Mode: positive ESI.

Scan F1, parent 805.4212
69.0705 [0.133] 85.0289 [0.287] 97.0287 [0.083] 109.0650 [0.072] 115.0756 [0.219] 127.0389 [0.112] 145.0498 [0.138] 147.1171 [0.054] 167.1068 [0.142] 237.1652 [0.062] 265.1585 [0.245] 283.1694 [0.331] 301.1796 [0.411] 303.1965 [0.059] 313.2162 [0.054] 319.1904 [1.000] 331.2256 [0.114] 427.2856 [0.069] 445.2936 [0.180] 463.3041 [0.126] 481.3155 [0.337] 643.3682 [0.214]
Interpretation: C39H65O17+; most likely C39H64O17 as [M+H]+. No structure assigned. Class: Steroids and steroid derivatives. Confidence 0.94. Elutes at 4.2 min.
Annotated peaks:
- 69.0705: C5H9+
- 85.0289: C4H5O2+
- 97.0287: C5H5O2+
- 109.0650: C7H9O+
- 115.0756: C6H11O2+
- 127.0389: C6H7O3+
- 145.0498: C6H9O4+
- 147.1171: C11H15+
- 167.1068: C10H15O2+
- 265.1585: C19H21O+
- 283.1694: C19H23O2+
- 301.1796: C19H25O3+
- 303.1965: C19H27O3+
- 313.2162: C21H29O2+
- 319.1904: C19H27O4+
- 427.2856: C27H39O4+
- 481.3155: C27H45O7+
- 643.3682: C33H55O12+

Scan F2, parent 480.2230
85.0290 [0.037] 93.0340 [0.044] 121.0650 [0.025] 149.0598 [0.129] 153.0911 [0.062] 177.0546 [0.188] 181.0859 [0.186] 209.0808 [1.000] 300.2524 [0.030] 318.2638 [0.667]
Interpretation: C24H34NO9+; most likely C24H30O9 as [M+NH4]+. No structure assigned. Confidence 0.90. Elutes at 4.2 min.
Annotated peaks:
- 93.0340: C6H5O+
- 149.0598: C9H9O2+
- 153.0911: C9H13O2+
- 177.0546: C10H9O3+
- 181.0859: C10H13O3+
- 209.0808: C11H13O4+

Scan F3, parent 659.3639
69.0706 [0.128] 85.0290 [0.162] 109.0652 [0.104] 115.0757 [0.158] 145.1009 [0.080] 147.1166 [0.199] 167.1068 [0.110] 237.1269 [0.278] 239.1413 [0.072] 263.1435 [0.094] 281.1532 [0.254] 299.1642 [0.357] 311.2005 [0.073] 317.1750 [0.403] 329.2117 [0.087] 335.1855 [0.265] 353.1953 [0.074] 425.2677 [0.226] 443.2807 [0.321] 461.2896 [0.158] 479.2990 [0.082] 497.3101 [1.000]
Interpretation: C33H55O13+; most likely C33H54O13 as [M+H]+. No structure assigned. Class: Steroids and steroid derivatives. Confidence 0.98. Elutes at 4.2 min.
Annotated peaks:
- 69.0706: C5H9+
- 85.0290: C4H5O2+
- 109.0652: C7H9O+
- 115.0757: C6H11O2+
- 145.1009: C11H13+
- 147.1166: C11H15+
- 167.1068: C10H15O2+
- 237.1269: C17H17O+
- 263.1435: C19H19O+
- 281.1532: C19H21O2+
- 299.1642: C19H23O3+
- 311.2005: C21H27O2+
- 317.1750: C19H25O4+
- 329.2117: C21H29O3+
- 335.1855: C19H27O5+
- 353.1953: C19H29O6+
- 461.2896: C27H41O6+
- 497.3101: C27H45O8+

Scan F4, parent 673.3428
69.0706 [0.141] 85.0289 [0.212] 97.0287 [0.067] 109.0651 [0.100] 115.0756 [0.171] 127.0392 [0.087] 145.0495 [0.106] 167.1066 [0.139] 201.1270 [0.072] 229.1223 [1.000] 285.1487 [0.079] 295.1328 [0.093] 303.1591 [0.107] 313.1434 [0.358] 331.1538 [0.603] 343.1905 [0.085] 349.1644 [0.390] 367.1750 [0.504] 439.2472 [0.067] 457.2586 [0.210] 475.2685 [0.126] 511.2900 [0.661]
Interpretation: C33H53O14+; most likely C33H52O14 as [M+H]+. No structure assigned. Confidence 0.97. Elutes at 4.2 min.
Annotated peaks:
- 69.0706: C5H9+
- 85.0289: C4H5O2+
- 97.0287: C5H5O2+
- 109.0651: C7H9O+
- 115.0756: C6H11O2+
- 127.0392: C6H7O3+
- 145.0495: C6H9O4+
- 167.1066: C10H15O2+
- 201.1270: C14H17O+
- 229.1223: C15H17O2+
- 285.1487: C18H21O3+
- 295.1328: C19H19O3+
- 303.1591: C18H23O4+
- 313.1434: C19H21O4+
- 331.1538: C19H23O5+
- 343.1905: C21H27O4+
- 349.1644: C19H25O6+
- 367.1750: C19H27O7+
- 475.2685: C27H39O7+
- 511.2900: C27H43O9+

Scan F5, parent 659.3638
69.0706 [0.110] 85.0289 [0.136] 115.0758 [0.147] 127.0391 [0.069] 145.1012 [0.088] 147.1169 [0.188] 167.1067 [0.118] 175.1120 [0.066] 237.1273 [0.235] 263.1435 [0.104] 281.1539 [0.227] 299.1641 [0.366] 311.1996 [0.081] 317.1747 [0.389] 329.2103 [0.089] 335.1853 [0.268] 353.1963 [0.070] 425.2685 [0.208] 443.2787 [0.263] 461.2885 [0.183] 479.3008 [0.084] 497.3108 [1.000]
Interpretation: C33H55O13+; most likely C33H54O13 as [M+H]+. No structure assigned. Class: Steroids and steroid derivatives. Confidence 0.98. Elutes at 4.2 min.
Annotated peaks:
- 69.0706: C5H9+
- 85.0289: C4H5O2+
- 115.0758: C6H11O2+
- 127.0391: C6H7O3+
- 145.1012: C11H13+
- 147.1169: C11H15+
- 167.1067: C10H15O2+
- 175.1120: C12H15O+
- 237.1273: C17H17O+
- 263.1435: C19H19O+
- 281.1539: C19H21O2+
- 299.1641: C19H23O3+
- 317.1747: C19H25O4+
- 335.1853: C19H27O5+
- 353.1963: C19H29O6+
- 479.3008: C27H43O7+
- 497.3108: C27H45O8+

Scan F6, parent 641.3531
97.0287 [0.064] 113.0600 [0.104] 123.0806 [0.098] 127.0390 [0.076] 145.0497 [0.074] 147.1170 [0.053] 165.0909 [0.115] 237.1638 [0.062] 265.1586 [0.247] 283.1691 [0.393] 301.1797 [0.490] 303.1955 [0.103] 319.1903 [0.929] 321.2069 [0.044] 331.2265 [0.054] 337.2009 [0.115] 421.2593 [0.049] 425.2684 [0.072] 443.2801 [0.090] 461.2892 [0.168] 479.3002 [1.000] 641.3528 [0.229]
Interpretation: C33H53O12+; most likely C33H52O12 as [M+H]+. No structure assigned. Class: Steroids and steroid derivatives. Confidence 0.94. Elutes at 4.1 min.
Annotated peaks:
- 97.0287: C5H5O2+
- 113.0600: C6H9O2+
- 123.0806: C8H11O+
- 127.0390: C6H7O3+
- 145.0497: C6H9O4+
- 147.1170: C11H15+
- 165.0909: C10H13O2+
- 237.1638: C18H21+
- 265.1586: C19H21O+
- 283.1691: C19H23O2+
- 301.1797: C19H25O3+
- 303.1955: C19H27O3+
- 319.1903: C19H27O4+
- 321.2069: C19H29O4+
- 331.2265: C21H31O3+
- 337.2009: C19H29O5+
- 421.2593: C24H37O6+
- 443.2801: C27H39O5+
- 461.2892: C27H41O6+
- 479.3002: C27H43O7+
- 641.3528: C33H53O12+ (precursor)

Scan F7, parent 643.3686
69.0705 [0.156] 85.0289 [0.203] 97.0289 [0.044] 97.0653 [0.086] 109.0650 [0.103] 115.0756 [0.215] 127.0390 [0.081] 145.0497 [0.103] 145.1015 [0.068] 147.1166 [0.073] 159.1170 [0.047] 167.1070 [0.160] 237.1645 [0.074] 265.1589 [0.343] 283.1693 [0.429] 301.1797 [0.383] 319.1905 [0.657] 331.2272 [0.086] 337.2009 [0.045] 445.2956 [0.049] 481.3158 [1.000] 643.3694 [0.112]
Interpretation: C33H55O12+; most likely C33H54O12 as [M+H]+. No structure assigned. Class: Steroids and steroid derivatives. Confidence 0.99. Elutes at 4.2 min.
Annotated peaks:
- 69.0705: C5H9+
- 85.0289: C4H5O2+
- 97.0289: C5H5O2+
- 97.0653: C6H9O+
- 109.0650: C7H9O+
- 115.0756: C6H11O2+
- 127.0390: C6H7O3+
- 145.0497: C6H9O4+
- 145.1015: C11H13+
- 147.1166: C11H15+
- 159.1170: C12H15+
- 167.1070: C10H15O2+
- 237.1645: C18H21+
- 265.1589: C19H21O+
- 283.1693: C19H23O2+
- 301.1797: C19H25O3+
- 319.1905: C19H27O4+
- 331.2272: C21H31O3+
- 337.2009: C19H29O5+
- 445.2956: C27H41O5+
- 481.3158: C27H45O7+
- 643.3694: C33H55O12+ (precursor)

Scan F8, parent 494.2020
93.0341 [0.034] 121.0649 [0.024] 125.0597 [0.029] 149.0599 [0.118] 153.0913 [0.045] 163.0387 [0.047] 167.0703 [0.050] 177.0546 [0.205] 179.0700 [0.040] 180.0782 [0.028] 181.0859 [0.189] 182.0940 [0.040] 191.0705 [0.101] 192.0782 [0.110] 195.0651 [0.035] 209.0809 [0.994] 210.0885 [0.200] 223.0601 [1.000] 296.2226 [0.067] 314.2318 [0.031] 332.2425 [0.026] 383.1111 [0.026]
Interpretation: C24H32NO10+; most likely C24H28O10 as [M+NH4]+. No structure assigned. Confidence 0.99. Elutes at 4.2 min.
Annotated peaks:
- 149.0599: C9H9O2+
- 153.0913: C9H13O2+
- 163.0387: C9H7O3+
- 167.0703: C9H11O3+
- 177.0546: C10H9O3+
- 179.0700: C10H11O3+
- 181.0859: C10H13O3+
- 191.0705: C11H11O3+
- 192.0782: C11H12O3+•
- 209.0809: C11H13O4+
- 210.0885: C11H14O4+•
- 223.0601: C11H11O5+
Candidates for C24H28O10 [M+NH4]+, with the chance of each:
- COc1cc(C(=O)C(COC(C)=O)Oc2c(OC)cc(C)cc2OC)cc(OC)c1OC(C)=O 0.08
- COc1cc(C(OC(C)=O)C(C)Oc2c(OC)cc(C=CC(=O)O)cc2OC)cc(OC)c1O (in silico) 0.04
- not listed 0.88

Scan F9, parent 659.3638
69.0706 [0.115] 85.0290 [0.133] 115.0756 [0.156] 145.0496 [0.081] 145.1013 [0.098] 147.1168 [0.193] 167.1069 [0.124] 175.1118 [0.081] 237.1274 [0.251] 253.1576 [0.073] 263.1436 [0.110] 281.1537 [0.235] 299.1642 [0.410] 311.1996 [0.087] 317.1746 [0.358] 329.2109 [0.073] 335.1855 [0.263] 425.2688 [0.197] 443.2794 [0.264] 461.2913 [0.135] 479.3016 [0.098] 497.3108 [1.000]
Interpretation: C33H55O13+; most likely C33H54O13 as [M+H]+. No structure assigned. Class: Steroids and steroid derivatives. Confidence 0.98. Elutes at 4.2 min.
Annotated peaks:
- 69.0706: C5H9+
- 85.0290: C4H5O2+
- 115.0756: C6H11O2+
- 145.0496: C6H9O4+
- 145.1013: C11H13+
- 147.1168: C11H15+
- 167.1069: C10H15O2+
- 175.1118: C12H15O+
- 237.1274: C17H17O+
- 263.1436: C19H19O+
- 281.1537: C19H21O2+
- 299.1642: C19H23O3+
- 317.1746: C19H25O4+
- 329.2109: C21H29O3+
- 335.1855: C19H27O5+
- 461.2913: C27H41O6+
- 479.3016: C27H43O7+
- 497.3108: C27H45O8+

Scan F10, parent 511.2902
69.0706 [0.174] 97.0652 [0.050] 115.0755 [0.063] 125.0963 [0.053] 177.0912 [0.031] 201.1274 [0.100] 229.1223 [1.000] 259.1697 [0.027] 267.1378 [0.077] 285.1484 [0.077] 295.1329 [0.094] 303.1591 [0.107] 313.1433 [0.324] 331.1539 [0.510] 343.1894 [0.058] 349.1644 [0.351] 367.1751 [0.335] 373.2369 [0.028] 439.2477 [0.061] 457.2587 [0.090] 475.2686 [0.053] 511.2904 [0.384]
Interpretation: [M+H]+ of C27H42O9; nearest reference CC1CCC2(OC1)OC1CC3C4C(=O)C(O)C5(O)C(O)C(O)C(O)C(O)C5(C)C4CCC3(C)C1C2C, or a close isomer. Possibly an in-source product of F4. Elutes at 4.2 min.
Annotated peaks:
- 69.0706: C5H9+
- 97.0652: C6H9O+
- 115.0755: C6H11O2+
- 125.0963: C8H13O+
- 201.1274: C14H17O+
- 229.1223: C15H17O2+
- 267.1378: C18H19O2+
- 303.1591: C18H23O4+
- 349.1644: C19H25O6+
- 367.1751: C19H27O7+
- 373.2369: C23H33O4+
- 439.2477: C27H35O5+ (loss of H8O4)
- 457.2587: C27H37O6+ (loss of 3 H2O)
- 475.2686: C27H39O7+ (loss of 2 H2O)
- 511.2904: C27H43O9+ (precursor)

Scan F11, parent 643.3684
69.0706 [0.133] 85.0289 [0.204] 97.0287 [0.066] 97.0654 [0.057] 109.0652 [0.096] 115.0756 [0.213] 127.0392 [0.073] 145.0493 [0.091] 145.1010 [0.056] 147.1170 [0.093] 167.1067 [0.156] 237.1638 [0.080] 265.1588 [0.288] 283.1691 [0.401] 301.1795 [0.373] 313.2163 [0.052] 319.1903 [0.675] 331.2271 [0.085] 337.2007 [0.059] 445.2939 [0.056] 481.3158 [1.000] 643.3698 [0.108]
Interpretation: C33H55O12+; most likely C33H54O12 as [M+H]+. No structure assigned. Class: Steroids and steroid derivatives. Confidence 0.99. Elutes at 4.2 min.
Annotated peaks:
- 69.0706: C5H9+
- 85.0289: C4H5O2+
- 97.0287: C5H5O2+
- 97.0654: C6H9O+
- 109.0652: C7H9O+
- 115.0756: C6H11O2+
- 127.0392: C6H7O3+
- 145.0493: C6H9O4+
- 145.1010: C11H13+
- 147.1170: C11H15+
- 167.1067: C10H15O2+
- 237.1638: C18H21+
- 265.1588: C19H21O+
- 283.1691: C19H23O2+
- 301.1795: C19H25O3+
- 313.2163: C21H29O2+
- 319.1903: C19H27O4+
- 331.2271: C21H31O3+
- 337.2007: C19H29O5+
- 445.2939: C27H41O5+
- 481.3158: C27H45O7+
- 643.3698: C33H55O12+ (precursor)

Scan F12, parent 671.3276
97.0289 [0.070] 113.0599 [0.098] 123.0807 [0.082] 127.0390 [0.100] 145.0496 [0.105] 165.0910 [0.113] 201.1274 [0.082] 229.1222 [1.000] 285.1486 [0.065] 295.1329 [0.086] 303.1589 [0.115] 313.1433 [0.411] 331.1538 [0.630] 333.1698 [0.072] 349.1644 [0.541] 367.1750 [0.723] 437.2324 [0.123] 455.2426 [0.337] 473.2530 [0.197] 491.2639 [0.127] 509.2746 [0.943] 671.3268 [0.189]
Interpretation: C33H51O14+; most likely C33H50O14 as [M+H]+. No structure assigned. Class: Steroids and steroid derivatives. Confidence 0.97. Elutes at 4.2 min.
Annotated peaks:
- 97.0289: C5H5O2+
- 113.0599: C6H9O2+
- 123.0807: C8H11O+
- 127.0390: C6H7O3+
- 145.0496: C6H9O4+
- 165.0910: C10H13O2+
- 201.1274: C14H17O+
- 229.1222: C15H17O2+
- 285.1486: C18H21O3+
- 295.1329: C19H19O3+
- 303.1589: C18H23O4+
- 313.1433: C19H21O4+
- 331.1538: C19H23O5+
- 333.1698: C19H25O5+
- 349.1644: C19H25O6+
- 367.1750: C19H27O7+
- 473.2530: C27H37O7+
- 491.2639: C27H39O8+
- 509.2746: C27H41O9+
- 671.3268: C33H51O14+ (precursor)

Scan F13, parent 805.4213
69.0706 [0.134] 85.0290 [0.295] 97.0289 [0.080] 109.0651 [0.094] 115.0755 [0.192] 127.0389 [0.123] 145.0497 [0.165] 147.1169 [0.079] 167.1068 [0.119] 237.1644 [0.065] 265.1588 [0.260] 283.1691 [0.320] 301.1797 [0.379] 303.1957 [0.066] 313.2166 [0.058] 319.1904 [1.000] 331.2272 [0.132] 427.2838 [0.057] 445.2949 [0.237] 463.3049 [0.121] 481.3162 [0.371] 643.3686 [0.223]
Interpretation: C39H65O17+; most likely C39H64O17 as [M+H]+. No structure assigned. Class: Steroids and steroid derivatives. Confidence 0.94. Elutes at 4.2 min.
Annotated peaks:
- 69.0706: C5H9+
- 85.0290: C4H5O2+
- 97.0289: C5H5O2+
- 109.0651: C7H9O+
- 115.0755: C6H11O2+
- 127.0389: C6H7O3+
- 145.0497: C6H9O4+
- 147.1169: C11H15+
- 167.1068: C10H15O2+
- 237.1644: C18H21+
- 265.1588: C19H21O+
- 283.1691: C19H23O2+
- 301.1797: C19H25O3+
- 303.1957: C19H27O3+
- 313.2166: C21H29O2+
- 319.1904: C19H27O4+
- 331.2272: C21H31O3+
- 427.2838: C27H39O4+
- 445.2949: C27H41O5+
- 463.3049: C27H43O6+
- 481.3162: C27H45O7+
- 643.3686: C33H55O12+

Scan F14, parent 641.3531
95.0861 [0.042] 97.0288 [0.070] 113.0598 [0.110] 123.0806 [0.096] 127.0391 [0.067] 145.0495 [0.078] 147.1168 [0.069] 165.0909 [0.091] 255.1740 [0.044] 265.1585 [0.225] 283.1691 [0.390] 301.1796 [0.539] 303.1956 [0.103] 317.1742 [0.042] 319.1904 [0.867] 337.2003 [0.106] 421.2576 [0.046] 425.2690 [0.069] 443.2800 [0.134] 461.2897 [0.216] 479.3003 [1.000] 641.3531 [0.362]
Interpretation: C33H53O12+; most likely C33H52O12 as [M+H]+. No structure assigned. Class: Steroids and steroid derivatives. Confidence 0.94. Elutes at 4.2 min.
Annotated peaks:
- 95.0861: C7H11+
- 97.0288: C5H5O2+
- 113.0598: C6H9O2+
- 123.0806: C8H11O+
- 127.0391: C6H7O3+
- 145.0495: C6H9O4+
- 147.1168: C11H15+
- 165.0909: C10H13O2+
- 255.1740: C18H23O+
- 265.1585: C19H21O+
- 283.1691: C19H23O2+
- 301.1796: C19H25O3+
- 303.1956: C19H27O3+
- 317.1742: C19H25O4+
- 319.1904: C19H27O4+
- 337.2003: C19H29O5+
- 421.2576: C24H37O6+
- 443.2800: C27H39O5+
- 461.2897: C27H41O6+
- 479.3003: C27H43O7+
- 641.3531: C33H53O12+ (precursor)

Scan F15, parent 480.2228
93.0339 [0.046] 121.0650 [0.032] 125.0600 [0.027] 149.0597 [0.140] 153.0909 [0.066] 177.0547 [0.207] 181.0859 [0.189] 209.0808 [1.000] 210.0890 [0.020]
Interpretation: C24H34NO9+; most likely C24H30O9 as [M+NH4]+. No structure assigned. Confidence 0.97. Elutes at 4.1 min.
Annotated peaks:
- 93.0339: C6H5O+
- 149.0597: C9H9O2+
- 153.0909: C9H13O2+
- 177.0547: C10H9O3+
- 181.0859: C10H13O3+
- 209.0808: C11H13O4+

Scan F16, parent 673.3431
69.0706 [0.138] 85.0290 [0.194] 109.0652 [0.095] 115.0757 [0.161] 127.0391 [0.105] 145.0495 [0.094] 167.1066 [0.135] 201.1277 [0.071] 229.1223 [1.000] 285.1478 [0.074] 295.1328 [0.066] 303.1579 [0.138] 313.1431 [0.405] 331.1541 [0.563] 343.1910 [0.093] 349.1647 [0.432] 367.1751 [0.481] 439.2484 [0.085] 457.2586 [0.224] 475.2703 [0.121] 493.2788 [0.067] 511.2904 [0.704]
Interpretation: C33H53O14+; most likely C33H52O14 as [M+H]+. No structure assigned. Confidence 0.97. Elutes at 4.2 min.
Annotated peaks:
- 69.0706: C5H9+
- 85.0290: C4H5O2+
- 109.0652: C7H9O+
- 115.0757: C6H11O2+
- 127.0391: C6H7O3+
- 145.0495: C6H9O4+
- 167.1066: C10H15O2+
- 201.1277: C14H17O+
- 229.1223: C15H17O2+
- 285.1478: C18H21O3+
- 295.1328: C19H19O3+
- 313.1431: C19H21O4+
- 331.1541: C19H23O5+
- 343.1910: C21H27O4+
- 349.1647: C19H25O6+
- 367.1751: C19H27O7+
- 475.2703: C27H39O7+
- 493.2788: C27H41O8+
- 511.2904: C27H43O9+

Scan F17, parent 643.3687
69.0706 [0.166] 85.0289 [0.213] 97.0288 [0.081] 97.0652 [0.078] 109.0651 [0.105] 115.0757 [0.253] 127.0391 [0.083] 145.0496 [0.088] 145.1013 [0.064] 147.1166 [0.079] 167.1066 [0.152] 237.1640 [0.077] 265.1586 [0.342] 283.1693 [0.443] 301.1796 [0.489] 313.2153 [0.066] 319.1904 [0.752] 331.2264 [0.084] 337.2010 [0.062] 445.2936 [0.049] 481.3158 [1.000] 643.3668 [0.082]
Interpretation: C33H55O12+; most likely C33H54O12 as [M+H]+. No structure assigned. Class: Steroids and steroid derivatives. Confidence 0.99. Elutes at 4.2 min.
Annotated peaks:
- 69.0706: C5H9+
- 85.0289: C4H5O2+
- 97.0288: C5H5O2+
- 97.0652: C6H9O+
- 109.0651: C7H9O+
- 115.0757: C6H11O2+
- 127.0391: C6H7O3+
- 145.0496: C6H9O4+
- 145.1013: C11H13+
- 147.1166: C11H15+
- 167.1066: C10H15O2+
- 237.1640: C18H21+
- 265.1586: C19H21O+
- 283.1693: C19H23O2+
- 301.1796: C19H25O3+
- 319.1904: C19H27O4+
- 331.2264: C21H31O3+
- 337.2010: C19H29O5+
- 481.3158: C27H45O7+
- 643.3668: C33H55O12+ (precursor)

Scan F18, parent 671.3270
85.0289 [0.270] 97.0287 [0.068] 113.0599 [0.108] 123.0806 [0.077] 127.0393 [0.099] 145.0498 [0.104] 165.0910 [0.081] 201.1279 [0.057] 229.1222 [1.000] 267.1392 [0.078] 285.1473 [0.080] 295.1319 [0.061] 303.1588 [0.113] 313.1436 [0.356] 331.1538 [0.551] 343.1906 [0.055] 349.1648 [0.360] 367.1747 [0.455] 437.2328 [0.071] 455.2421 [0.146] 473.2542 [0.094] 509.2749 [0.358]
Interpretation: C33H51O14+; most likely C33H50O14 as [M+H]+. No structure assigned. Class: Steroids and steroid derivatives. Confidence 0.96. Elutes at 4.2 min.
Annotated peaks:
- 85.0289: C4H5O2+
- 97.0287: C5H5O2+
- 113.0599: C6H9O2+
- 123.0806: C8H11O+
- 127.0393: C6H7O3+
- 145.0498: C6H9O4+
- 165.0910: C10H13O2+
- 201.1279: C14H17O+
- 229.1222: C15H17O2+
- 303.1588: C18H23O4+
- 313.1436: C19H21O4+
- 331.1538: C19H23O5+
- 343.1906: C21H27O4+
- 349.1648: C19H25O6+
- 367.1747: C19H27O7+
- 473.2542: C27H37O7+
- 509.2749: C27H41O9+

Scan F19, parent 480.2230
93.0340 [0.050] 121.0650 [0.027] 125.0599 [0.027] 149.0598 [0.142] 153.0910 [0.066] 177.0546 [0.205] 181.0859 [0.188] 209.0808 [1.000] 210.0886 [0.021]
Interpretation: C24H34NO9+; most likely C24H30O9 as [M+NH4]+. No structure assigned. Confidence 0.97. Elutes at 4.2 min.
Annotated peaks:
- 93.0340: C6H5O+
- 149.0598: C9H9O2+
- 153.0910: C9H13O2+
- 177.0546: C10H9O3+
- 181.0859: C10H13O3+
- 209.0808: C11H13O4+

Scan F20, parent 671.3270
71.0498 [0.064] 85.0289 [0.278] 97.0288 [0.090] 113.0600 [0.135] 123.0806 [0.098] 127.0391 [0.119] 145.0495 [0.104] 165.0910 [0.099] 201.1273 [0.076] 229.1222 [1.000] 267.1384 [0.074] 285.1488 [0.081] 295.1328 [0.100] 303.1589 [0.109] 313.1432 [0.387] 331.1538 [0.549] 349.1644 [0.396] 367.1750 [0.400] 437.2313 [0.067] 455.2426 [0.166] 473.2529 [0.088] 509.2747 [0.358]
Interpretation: C33H51O14+; most likely C33H50O14 as [M+H]+. No structure assigned. Class: Steroids and steroid derivatives. Confidence 0.96. Elutes at 4.2 min.
Annotated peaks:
- 71.0498: C4H7O+
- 85.0289: C4H5O2+
- 97.0288: C5H5O2+
- 113.0600: C6H9O2+
- 123.0806: C8H11O+
- 127.0391: C6H7O3+
- 145.0495: C6H9O4+
- 165.0910: C10H13O2+
- 201.1273: C14H17O+
- 229.1222: C15H17O2+
- 267.1384: C18H19O2+
- 285.1488: C18H21O3+
- 295.1328: C19H19O3+
- 303.1589: C18H23O4+
- 313.1432: C19H21O4+
- 331.1538: C19H23O5+
- 349.1644: C19H25O6+
- 367.1750: C19H27O7+
- 473.2529: C27H37O7+
- 509.2747: C27H41O9+

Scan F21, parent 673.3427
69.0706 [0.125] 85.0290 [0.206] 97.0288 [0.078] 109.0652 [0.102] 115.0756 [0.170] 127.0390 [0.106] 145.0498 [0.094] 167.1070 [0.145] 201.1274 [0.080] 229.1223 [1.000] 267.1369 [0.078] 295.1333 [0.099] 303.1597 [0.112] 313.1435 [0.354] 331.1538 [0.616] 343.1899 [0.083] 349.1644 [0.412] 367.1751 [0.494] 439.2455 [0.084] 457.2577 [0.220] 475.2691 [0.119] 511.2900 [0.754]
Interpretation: C33H53O14+; most likely C33H52O14 as [M+H]+. No structure assigned. Confidence 0.97. Elutes at 4.2 min.
Annotated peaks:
- 69.0706: C5H9+
- 85.0290: C4H5O2+
- 97.0288: C5H5O2+
- 109.0652: C7H9O+
- 115.0756: C6H11O2+
- 127.0390: C6H7O3+
- 145.0498: C6H9O4+
- 167.1070: C10H15O2+
- 201.1274: C14H17O+
- 229.1223: C15H17O2+
- 295.1333: C19H19O3+
- 303.1597: C18H23O4+
- 313.1435: C19H21O4+
- 331.1538: C19H23O5+
- 343.1899: C21H27O4+
- 349.1644: C19H25O6+
- 367.1751: C19H27O7+
- 475.2691: C27H39O7+
- 511.2900: C27H43O9+

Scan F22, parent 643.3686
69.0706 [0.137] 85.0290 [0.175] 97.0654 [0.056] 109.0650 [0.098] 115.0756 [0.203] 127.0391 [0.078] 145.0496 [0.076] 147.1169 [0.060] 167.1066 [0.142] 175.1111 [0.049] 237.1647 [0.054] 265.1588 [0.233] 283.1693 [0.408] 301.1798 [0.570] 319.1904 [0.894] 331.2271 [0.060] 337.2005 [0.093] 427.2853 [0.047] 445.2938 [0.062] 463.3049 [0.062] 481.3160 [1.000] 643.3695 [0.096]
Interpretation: C33H55O12+; most likely C33H54O12 as [M+H]+. No structure assigned. Class: Steroids and steroid derivatives. Confidence 0.99. Elutes at 4.2 min.
Annotated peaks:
- 69.0706: C5H9+
- 85.0290: C4H5O2+
- 97.0654: C6H9O+
- 109.0650: C7H9O+
- 115.0756: C6H11O2+
- 127.0391: C6H7O3+
- 145.0496: C6H9O4+
- 147.1169: C11H15+
- 167.1066: C10H15O2+
- 175.1111: C12H15O+
- 237.1647: C18H21+
- 265.1588: C19H21O+
- 283.1693: C19H23O2+
- 301.1798: C19H25O3+
- 319.1904: C19H27O4+
- 331.2271: C21H31O3+
- 337.2005: C19H29O5+
- 445.2938: C27H41O5+
- 463.3049: C27H43O6+
- 481.3160: C27H45O7+
- 643.3695: C33H55O12+ (precursor)

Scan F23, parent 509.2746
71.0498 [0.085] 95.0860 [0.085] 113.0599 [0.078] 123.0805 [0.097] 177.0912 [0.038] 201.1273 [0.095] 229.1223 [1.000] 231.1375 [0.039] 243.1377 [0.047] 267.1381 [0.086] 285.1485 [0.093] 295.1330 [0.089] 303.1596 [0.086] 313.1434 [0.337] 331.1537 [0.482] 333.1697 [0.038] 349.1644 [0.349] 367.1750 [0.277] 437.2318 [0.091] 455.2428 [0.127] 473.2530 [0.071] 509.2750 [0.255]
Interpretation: [M+H]+ of C27H40O9; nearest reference C=C1CCC2(OC1)OC1CC3C4C(=O)C(O)C5(O)C(O)C(O)C(O)C(O)C5(C)C4CCC3(C)C1C2C, or a close isomer. Co-elutes with F18, which gives this ion as a fragment: possibly formed in the source. Elutes at 4.2 min.
Annotated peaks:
- 71.0498: C4H7O+
- 95.0860: C7H11+
- 113.0599: C6H9O2+
- 123.0805: C8H11O+
- 201.1273: C14H17O+
- 229.1223: C15H17O2+
- 231.1375: C15H19O2+
- 243.1377: C16H19O2+
- 267.1381: C18H19O2+
- 285.1485: C18H21O3+
- 331.1537: C19H23O5+
- 349.1644: C19H25O6+
- 367.1750: C19H27O7+
- 437.2318: C27H33O5+ (loss of H8O4)
- 455.2428: C27H35O6+ (loss of 3 H2O)
- 473.2530: C27H37O7+ (loss of 2 H2O)
- 509.2750: C27H41O9+ (precursor)

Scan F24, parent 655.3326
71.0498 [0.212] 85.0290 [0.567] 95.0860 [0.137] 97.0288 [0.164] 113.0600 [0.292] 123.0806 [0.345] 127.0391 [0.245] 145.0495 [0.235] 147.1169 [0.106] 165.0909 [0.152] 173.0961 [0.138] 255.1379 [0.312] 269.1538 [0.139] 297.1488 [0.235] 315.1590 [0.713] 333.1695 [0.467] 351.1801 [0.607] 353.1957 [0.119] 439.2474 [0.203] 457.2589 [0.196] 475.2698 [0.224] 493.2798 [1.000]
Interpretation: C33H51O13+; most likely C33H50O13 as [M+H]+. No structure assigned. Confidence 0.95. Elutes at 4.2 min.
Annotated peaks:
- 71.0498: C4H7O+
- 85.0290: C4H5O2+
- 95.0860: C7H11+
- 97.0288: C5H5O2+
- 113.0600: C6H9O2+
- 123.0806: C8H11O+
- 127.0391: C6H7O3+
- 145.0495: C6H9O4+
- 147.1169: C11H15+
- 165.0909: C10H13O2+
- 173.0961: C12H13O+
- 255.1379: C17H19O2+
- 269.1538: C18H21O2+
- 297.1488: C19H21O3+
- 315.1590: C19H23O4+
- 333.1695: C19H25O5+
- 351.1801: C19H27O6+
- 353.1957: C19H29O6+
- 457.2589: C27H37O6+
- 475.2698: C27H39O7+
- 493.2798: C27H41O8+

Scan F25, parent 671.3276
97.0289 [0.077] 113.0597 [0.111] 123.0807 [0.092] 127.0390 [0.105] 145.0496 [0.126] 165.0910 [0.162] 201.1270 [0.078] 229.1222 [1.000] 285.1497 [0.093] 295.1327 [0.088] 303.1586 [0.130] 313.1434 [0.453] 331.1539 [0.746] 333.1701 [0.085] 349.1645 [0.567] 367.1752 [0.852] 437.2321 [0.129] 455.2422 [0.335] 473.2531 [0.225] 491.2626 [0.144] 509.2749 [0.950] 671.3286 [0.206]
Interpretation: C33H51O14+; most likely C33H50O14 as [M+H]+. No structure assigned. Class: Steroids and steroid derivatives. Confidence 0.97. Elutes at 4.2 min.
Annotated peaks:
- 97.0289: C5H5O2+
- 113.0597: C6H9O2+
- 123.0807: C8H11O+
- 127.0390: C6H7O3+
- 145.0496: C6H9O4+
- 165.0910: C10H13O2+
- 201.1270: C14H17O+
- 229.1222: C15H17O2+
- 295.1327: C19H19O3+
- 303.1586: C18H23O4+
- 313.1434: C19H21O4+
- 331.1539: C19H23O5+
- 333.1701: C19H25O5+
- 349.1645: C19H25O6+
- 367.1752: C19H27O7+
- 473.2531: C27H37O7+
- 509.2749: C27H41O9+
- 671.3286: C33H51O14+ (precursor)

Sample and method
Sample origin: Rohdea japonica
Instrument: Orbitrap Fusion
Material: leaf
Setting: botanical garden, adult live plants
Study: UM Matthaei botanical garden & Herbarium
Keywords: Plant peptides
Accession: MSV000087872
